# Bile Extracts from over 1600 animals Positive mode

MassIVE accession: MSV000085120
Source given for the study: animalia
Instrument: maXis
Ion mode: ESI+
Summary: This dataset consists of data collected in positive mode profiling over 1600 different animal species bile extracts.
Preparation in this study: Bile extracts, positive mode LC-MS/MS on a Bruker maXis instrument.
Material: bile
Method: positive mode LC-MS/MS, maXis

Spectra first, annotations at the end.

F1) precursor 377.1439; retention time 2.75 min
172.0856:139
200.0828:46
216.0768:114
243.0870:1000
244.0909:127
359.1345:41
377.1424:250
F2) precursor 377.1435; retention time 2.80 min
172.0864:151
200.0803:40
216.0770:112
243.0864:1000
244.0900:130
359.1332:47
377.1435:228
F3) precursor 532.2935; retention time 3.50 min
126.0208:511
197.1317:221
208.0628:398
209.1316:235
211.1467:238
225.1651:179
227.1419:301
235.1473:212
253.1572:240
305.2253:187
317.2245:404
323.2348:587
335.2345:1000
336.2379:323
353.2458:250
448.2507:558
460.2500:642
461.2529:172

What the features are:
F1 (377.1439): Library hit: Riboflavin; C17H20N4O6; [M+H]+; Cc1cc2nc3c(=O)[nH]c(=O)nc-3n(CC(O)C(O)C(O)CO)c2cc1C.
Peak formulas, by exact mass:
- 377.1424 = precursor
- 359.1345 = C17H19N4O5+ (loss of H2O)
- 216.0768 = C11H10N3O2+
- 172.0856 = C10H10N3+
F2 (377.1435): Riboflavin, C17H20N4O6, [M+H]+, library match (level 2). SMILES Cc1cc2nc3c(=O)[nH]c(=O)nc-3n(CC(O)C(O)C(O)CO)c2cc1C.
Peak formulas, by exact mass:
- 377.1435 = precursor
- 359.1332 = C17H19N4O5+ (loss of H2O)
- 200.0803 = C11H10N3O+
- 172.0864 = C10H10N3+
F3 (532.2935): Likely formula C26H45NO8S ([M+H]+, ion C26H46NO8S+). Likely class: Steroids and steroid derivatives.
Candidates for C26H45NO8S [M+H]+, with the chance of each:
- CC(CCC(=O)NCCS(=O)(=O)O)C1CCC2(O)C3C(O)CC4CC(O)CC(O)C4(C)C3CCC12C 0.08
- CC(CCC(=O)NCCS(=O)(=O)O)C1CCC2C3C(O)CC4CC(O)CCC4(CO)C3CC(O)C12C (in silico) 0.05
- something else 0.87
Peak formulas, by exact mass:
- 460.2500 = C26H38NO4S+ (loss of H8O4)
- 448.2507 = C25H38NO4S+ (loss of CH8O4)
- 353.2458 = C24H33O2+
- 335.2345 = C24H31O+
- 323.2348 = C23H31O+
- 317.2245 = C24H29+
- 305.2253 = C23H29+
- 253.1572 = C18H21O+
- 235.1473 = C18H19+
- 227.1419 = C16H19O+
- 225.1651 = C14H25S+
- 211.1467 = C16H19+
- 209.1316 = C16H17+
- 208.0628 = C7H14NO4S+
- 197.1317 = C15H17+
- 126.0208 = C2H8NO3S+
